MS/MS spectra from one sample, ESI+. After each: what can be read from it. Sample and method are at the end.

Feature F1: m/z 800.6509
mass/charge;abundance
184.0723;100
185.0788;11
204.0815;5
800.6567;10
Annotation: ether phosphatidylcholine; PC O-38:2; C46H90NO7P; [M+H]+. It comes off at 459 s.
Peak assignments: 800.6567: precursor; 185.0788: C9H13O4+

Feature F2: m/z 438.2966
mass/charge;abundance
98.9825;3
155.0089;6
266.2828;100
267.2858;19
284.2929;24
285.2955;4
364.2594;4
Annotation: LPE O-16:1, C21H44NO6P, [M+H]+ (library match). (ether lysophosphatidylethanolamine). It comes off at 413 s.
Peak assignments: 364.2594: C18H39NO4P+ (loss of C3H6O2); 284.2929: C18H38NO+; 266.2828: C18H36N+; 155.0089: C3H8O5P+

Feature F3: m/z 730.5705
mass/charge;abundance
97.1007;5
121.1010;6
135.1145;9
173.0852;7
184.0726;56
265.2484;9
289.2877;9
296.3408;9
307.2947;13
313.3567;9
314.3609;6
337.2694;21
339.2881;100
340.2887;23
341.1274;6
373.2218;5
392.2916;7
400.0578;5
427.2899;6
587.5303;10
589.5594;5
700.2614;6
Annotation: Ion formula C41H81NO7P+; adduct and structure open. Class: Glycerophospholipids. (p = 0.98). It comes off at 393 s.
Peak assignments: 339.2881: C21H39O3+; 337.2694: C21H37O3+; 289.2877: C21H37+; 121.1010: C9H13+; 97.1007: C7H13+

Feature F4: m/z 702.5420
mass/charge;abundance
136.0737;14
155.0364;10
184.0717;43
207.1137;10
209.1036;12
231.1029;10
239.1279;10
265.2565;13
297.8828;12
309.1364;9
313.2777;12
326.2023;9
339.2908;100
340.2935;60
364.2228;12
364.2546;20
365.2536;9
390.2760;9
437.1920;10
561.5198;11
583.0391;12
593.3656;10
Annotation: Ion formula C39H77NO7P+; adduct and structure open. Class: Glycerophospholipids. (p = 0.98). It comes off at 370 s.
Peak assignments: 561.5198: C37H69O3+; 390.2760: C20H41NO4P+; 339.2908: C24H37N+•; 209.1036: C11H15NO3+•; 207.1137: C9H20O3P+

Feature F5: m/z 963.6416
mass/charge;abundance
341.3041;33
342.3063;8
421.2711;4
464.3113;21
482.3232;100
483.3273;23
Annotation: Ion formula C46H97N2O14P2+; adduct and structure open. Class: Glycerophospholipids. (p = 0.95). It comes off at 443 s.

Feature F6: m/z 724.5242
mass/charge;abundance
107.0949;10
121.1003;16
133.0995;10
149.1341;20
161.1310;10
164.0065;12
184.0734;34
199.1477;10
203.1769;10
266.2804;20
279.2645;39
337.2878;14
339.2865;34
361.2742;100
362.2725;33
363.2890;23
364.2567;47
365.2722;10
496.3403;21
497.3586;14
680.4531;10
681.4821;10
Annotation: Ion formula C41H75NO7P+; adduct and structure open. Class: Glycerophospholipids. (p = 0.98). It comes off at 403 s.
Peak assignments: 681.4821: C39H70O7P+ (loss of C2H5N); 497.3586: C25H54O7P+; 364.2567: C18H39NO4P+; 361.2742: C26H35N+•; 339.2865: C21H39O3+; 337.2878: C25H37+; 203.1769: C15H23+; 199.1477: C15H19+; 161.1310: C12H17+; 133.0995: C10H13+; 121.1003: C9H13+

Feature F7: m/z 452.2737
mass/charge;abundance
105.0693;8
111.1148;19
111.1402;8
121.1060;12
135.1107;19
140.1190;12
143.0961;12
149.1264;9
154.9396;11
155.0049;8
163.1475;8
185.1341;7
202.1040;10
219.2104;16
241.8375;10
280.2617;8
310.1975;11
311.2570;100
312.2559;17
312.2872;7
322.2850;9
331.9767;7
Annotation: Fragments are those of a lysophosphatidylethanolamine. Mass fits LPE 16:1, C21H42NO7P, as [M+H]+. It comes off at 369 s.
Peak assignments: 312.2872: C19H38NO2+; 311.2570: C19H35O3+; 280.2617: C18H34NO+; 219.2104: C16H27+; 163.1475: C12H19+; 105.0693: C8H9+

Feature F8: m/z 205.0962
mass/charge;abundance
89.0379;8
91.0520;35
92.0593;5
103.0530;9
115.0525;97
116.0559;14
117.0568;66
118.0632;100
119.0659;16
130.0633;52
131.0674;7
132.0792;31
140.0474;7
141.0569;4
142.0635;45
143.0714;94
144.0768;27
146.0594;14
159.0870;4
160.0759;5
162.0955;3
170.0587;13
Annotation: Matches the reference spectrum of Tryptophan. Formula C11H12N2O2, ion [M+H]+, structure NC(Cc1c[nH]c2ccccc12)C(=O)O. Compound class: Organoheterocyclic compounds / Indoles and derivatives. It comes off at 39 s.
Peak assignments: 170.0587: C11H8NO+ (loss of H2O + NH3); 146.0594: C9H8NO+ (loss of C2H5NO); 143.0714: C10H9N+•; 142.0635: C10H8N+ (loss of CH5NO2); 132.0792: C9H10N+ (loss of C2H3NO2); 130.0633: C9H8N+ indolylmethyl (quinolinium); 117.0568: C8H7N+•; 115.0525: C9H7+ (loss of C2H6N2O2); 103.0530: C8H7+; 89.0379: C7H5+

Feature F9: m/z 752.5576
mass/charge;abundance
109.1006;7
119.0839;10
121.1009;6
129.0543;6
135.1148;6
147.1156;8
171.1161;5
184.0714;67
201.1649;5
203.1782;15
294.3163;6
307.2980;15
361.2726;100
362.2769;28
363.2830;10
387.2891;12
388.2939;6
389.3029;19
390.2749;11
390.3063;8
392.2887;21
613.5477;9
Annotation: Ion formula C43H79NO7P+; adduct and structure open. Class: Glycerophospholipids. (p = 0.99). It comes off at 484 s.
Peak assignments: 613.5477: C41H73O3+; 392.2887: C20H43NO4P+; 389.3029: C25H41O3+; 388.2939: C21H43NO3P+; 361.2726: C23H37O3+; 307.2980: C21H39O+; 203.1782: C15H23+; 171.1161: C13H15+; 147.1156: C11H15+; 129.0543: C6H9O3+; 121.1009: C9H13+; 119.0839: C9H11+; 109.1006: C8H13+

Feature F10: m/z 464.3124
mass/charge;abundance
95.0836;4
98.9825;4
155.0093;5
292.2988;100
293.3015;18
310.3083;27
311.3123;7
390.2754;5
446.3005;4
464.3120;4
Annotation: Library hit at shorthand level: LPE O-18:2 | C23H46NO6P | [M+H]+. Compound class: ether lysophosphatidylethanolamine. It comes off at 423 s.
Peak assignments: 464.3120: precursor; 446.3005: C23H45NO5P+ (loss of H2O); 390.2754: C20H41NO4P+ (loss of C3H6O2); 310.3083: C20H40NO+; 292.2988: C20H38N+; 155.0093: C3H8O5P+

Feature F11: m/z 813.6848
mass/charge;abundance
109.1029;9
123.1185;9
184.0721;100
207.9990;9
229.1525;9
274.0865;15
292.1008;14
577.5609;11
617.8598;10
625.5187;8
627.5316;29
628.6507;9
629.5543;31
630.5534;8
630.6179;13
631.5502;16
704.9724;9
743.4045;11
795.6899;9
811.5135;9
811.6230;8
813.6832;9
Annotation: [M+H]+ of SM 42:2;O2, C47H93N2O6P (rule-based lipid annotation). Sum composition; the individual chains are not resolved. It comes off at 349 s.
Peak assignments: 813.6832: precursor; 631.5502: C36H76N2O4P+; 630.5534: C37H77NO4P+; 577.5609: C37H73N2O2+; 229.1525: C11H21N2O3+; 207.9990: C5H7NO6P+

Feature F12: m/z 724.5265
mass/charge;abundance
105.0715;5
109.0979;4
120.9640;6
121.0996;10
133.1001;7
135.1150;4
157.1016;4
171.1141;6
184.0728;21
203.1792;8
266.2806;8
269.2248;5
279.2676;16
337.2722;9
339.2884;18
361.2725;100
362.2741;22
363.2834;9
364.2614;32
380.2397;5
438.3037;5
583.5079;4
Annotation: Ion formula C41H75NO7P+; adduct and structure open. Class: Glycerophospholipids. (p = 1.00). It comes off at 439 s.
Peak assignments: 364.2614: C25H34NO+; 361.2725: C23H37O3+; 339.2884: C21H39O3+; 337.2722: C21H37O3+; 279.2676: C19H35O+; 269.2248: C20H29+; 203.1792: C15H23+; 135.1150: C10H15+; 133.1001: C10H13+; 121.0996: C9H13+

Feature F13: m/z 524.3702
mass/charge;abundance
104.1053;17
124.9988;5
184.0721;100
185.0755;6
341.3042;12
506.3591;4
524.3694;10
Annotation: Level 3: LPC 18:0 | C26H54NO7P | [M+H]+. Branching and the place of the chain on the backbone are not determined. It comes off at 443 s.
Peak assignments: 524.3694: precursor; 341.3042: C21H41O3+; 124.9988: C2H6O4P+; 104.1053: C5H14NO+

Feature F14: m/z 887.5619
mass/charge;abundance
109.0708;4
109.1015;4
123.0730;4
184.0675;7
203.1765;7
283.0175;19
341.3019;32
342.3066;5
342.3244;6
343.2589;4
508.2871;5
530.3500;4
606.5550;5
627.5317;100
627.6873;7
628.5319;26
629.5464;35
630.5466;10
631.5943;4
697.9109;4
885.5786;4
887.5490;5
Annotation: Ion C47H84O13P+, likely [M+H]+ of C47H83O13P; structure open. Class: Glycerophospholipids. (p = 0.93). It comes off at 421 s.
Peak assignments: 887.5490: precursor; 631.5943: C42H79O3+; 629.5464: C41H73O4+; 627.5317: C41H71O4+; 341.3019: C21H41O3+

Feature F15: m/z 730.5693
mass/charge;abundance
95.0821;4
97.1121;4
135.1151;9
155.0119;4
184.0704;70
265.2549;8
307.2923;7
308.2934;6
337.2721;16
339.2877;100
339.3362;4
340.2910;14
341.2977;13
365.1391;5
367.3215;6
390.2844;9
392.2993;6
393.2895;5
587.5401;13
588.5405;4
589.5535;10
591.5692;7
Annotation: Ion formula C41H81NO7P+; adduct and structure open. Class: Glycerophospholipids. (p = 0.99). It comes off at 426 s.
Peak assignments: 591.5692: C39H75O3+; 589.5535: C39H73O3+; 339.2877: C21H39O3+; 337.2721: C21H37O3+; 308.2934: C20H38NO+; 135.1151: C10H15+

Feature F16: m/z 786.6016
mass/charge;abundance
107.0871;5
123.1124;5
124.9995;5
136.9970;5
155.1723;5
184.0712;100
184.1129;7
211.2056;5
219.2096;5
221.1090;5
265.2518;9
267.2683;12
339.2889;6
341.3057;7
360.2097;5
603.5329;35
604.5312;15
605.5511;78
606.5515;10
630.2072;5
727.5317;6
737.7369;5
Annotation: phosphatidylcholine; PC 36:2; C44H84NO8P; [M+H]+. It comes off at 356 s.
Peak assignments: 605.5511: C42H71NO+•; 339.2889: C21H39O3+; 265.2518: C18H33O+; 219.2096: C16H27+; 124.9995: C2H6O4P+

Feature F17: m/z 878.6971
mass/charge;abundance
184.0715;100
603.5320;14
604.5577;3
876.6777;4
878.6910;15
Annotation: ether phosphatidylcholine; PC O-44:5; C52H96NO7P; [M+H]+. Only the total of carbons and double bonds is known. It comes off at 473 s.
Peak assignments: 878.6910: precursor; 603.5320: C39H71O4+

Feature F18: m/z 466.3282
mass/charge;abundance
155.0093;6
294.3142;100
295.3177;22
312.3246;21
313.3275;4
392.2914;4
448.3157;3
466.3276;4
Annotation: Ion C23H49NO6P+, likely [M+H]+ of C23H48NO6P; structure open. Class: Glycerophospholipids. (p = 0.98). It comes off at 454 s.
Chance of each structure for C23H48NO6P [M+H]+: CCCCCCCCC=CCCCCCCCCNCCOP(=O)(O)OCC(O)CO (in silico) 0.09; something else 0.91
Peak assignments: 466.3276: precursor; 312.3246: C20H42NO+; 294.3142: C20H40N+; 155.0093: C3H8O5P+

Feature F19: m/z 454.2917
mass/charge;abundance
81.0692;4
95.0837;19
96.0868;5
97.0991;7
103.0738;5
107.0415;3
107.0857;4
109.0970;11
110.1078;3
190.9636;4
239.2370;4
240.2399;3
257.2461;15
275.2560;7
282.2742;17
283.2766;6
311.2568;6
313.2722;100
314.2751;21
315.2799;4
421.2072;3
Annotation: Level 3: LPE 16:0 | C21H44NO7P | [M+H]+. It comes off at 394 s.
Peak assignments: 313.2722: C19H37O3+; 311.2568: C19H35O3+; 275.2560: C16H35O3+; 257.2461: C16H33O2+; 107.0857: C8H11+; 103.0738: C5H11O2+

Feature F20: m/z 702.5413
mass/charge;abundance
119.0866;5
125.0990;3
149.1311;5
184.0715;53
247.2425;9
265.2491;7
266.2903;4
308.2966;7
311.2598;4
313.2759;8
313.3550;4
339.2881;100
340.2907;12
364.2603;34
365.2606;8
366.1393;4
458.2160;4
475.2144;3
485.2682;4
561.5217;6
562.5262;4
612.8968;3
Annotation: Ion formula C39H77NO7P+; adduct and structure open. Class: Glycerophospholipids. (p = 1.00). It comes off at 407 s.
Peak assignments: 561.5217: C37H69O3+; 339.2881: C21H39O3+; 149.1311: C11H17+

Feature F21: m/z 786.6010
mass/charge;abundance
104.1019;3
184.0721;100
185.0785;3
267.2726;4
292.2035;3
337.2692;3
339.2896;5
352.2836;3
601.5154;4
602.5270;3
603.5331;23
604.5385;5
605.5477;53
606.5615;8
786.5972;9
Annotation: Lipid: PC 36:2 (C44H84NO8P, [M+H]+). It comes off at 390 s.
Peak assignments: 786.5972: precursor; 605.5477: C39H73O4+

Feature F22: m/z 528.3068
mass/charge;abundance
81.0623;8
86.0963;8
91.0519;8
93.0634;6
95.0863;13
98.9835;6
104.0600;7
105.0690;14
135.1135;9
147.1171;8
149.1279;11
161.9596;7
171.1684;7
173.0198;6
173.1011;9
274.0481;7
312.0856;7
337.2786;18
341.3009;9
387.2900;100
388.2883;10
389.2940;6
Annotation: Lipid: LPE 22:5 (C27H46NO7P, [M+H]+). Double-bond position and branching are not determined. It comes off at 393 s.
Peak assignments: 341.3009: C21H41O3+; 173.0198: C3H10O6P+; 105.0690: C8H9+; 98.9835: H4O4P+

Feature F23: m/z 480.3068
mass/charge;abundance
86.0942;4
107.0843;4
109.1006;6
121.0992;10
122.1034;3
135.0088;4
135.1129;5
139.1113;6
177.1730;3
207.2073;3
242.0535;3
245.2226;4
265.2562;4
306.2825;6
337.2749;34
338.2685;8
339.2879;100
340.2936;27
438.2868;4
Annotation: LPE 18:1, C23H46NO7P, [M+H]+; lysophosphatidylethanolamine by its class-specific fragments. It comes off at 387 s.
Peak assignments: 339.2879: C21H39O3+; 338.2685: C20H36NO3+; 139.1113: C9H15O+; 109.1006: C8H13+; 107.0843: C8H11+

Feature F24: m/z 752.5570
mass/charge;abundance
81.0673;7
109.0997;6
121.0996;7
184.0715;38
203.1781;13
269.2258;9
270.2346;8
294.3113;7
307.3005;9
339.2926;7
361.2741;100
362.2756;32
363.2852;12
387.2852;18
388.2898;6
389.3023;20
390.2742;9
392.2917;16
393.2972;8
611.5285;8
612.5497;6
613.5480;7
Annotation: Ion formula C43H79NO7P+; adduct and structure open. Class: Glycerophospholipids. (p = 0.99). It comes off at 453 s.
Peak assignments: 613.5480: C41H73O3+; 389.3023: C25H41O3+; 387.2852: C25H39O3+; 363.2852: C23H39O3+; 361.2741: C26H35N+•; 269.2258: C20H29+; 203.1781: C15H23+; 121.0996: C9H13+; 109.0997: C8H13+

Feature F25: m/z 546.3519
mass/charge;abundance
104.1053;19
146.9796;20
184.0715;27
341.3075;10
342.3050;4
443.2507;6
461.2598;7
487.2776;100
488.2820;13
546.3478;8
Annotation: Level 3: C26H54NO7P | [M+Na]+ | LPC 18:0 or isomer. Belongs to lysophosphatidylcholine. It comes off at 443 s.
Peak assignments: 546.3478: precursor; 487.2776: C23H45NaO7P+ (loss of C3H9N); 443.2507: C21H41NaO6P+

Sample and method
Source: Homo sapiens
Mass spectrometer: maXis
Preparation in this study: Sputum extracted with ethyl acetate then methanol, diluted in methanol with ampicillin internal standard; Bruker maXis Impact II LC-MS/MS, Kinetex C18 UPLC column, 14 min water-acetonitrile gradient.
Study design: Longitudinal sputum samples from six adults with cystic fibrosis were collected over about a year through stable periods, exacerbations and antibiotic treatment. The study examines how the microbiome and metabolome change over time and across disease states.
Clinical group: cystic fibrosis
Extract: ethyl acetate and methanol
Method: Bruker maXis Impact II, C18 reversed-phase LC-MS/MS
Material: sputum
Data set: Longitudinal CF Sputum Samples
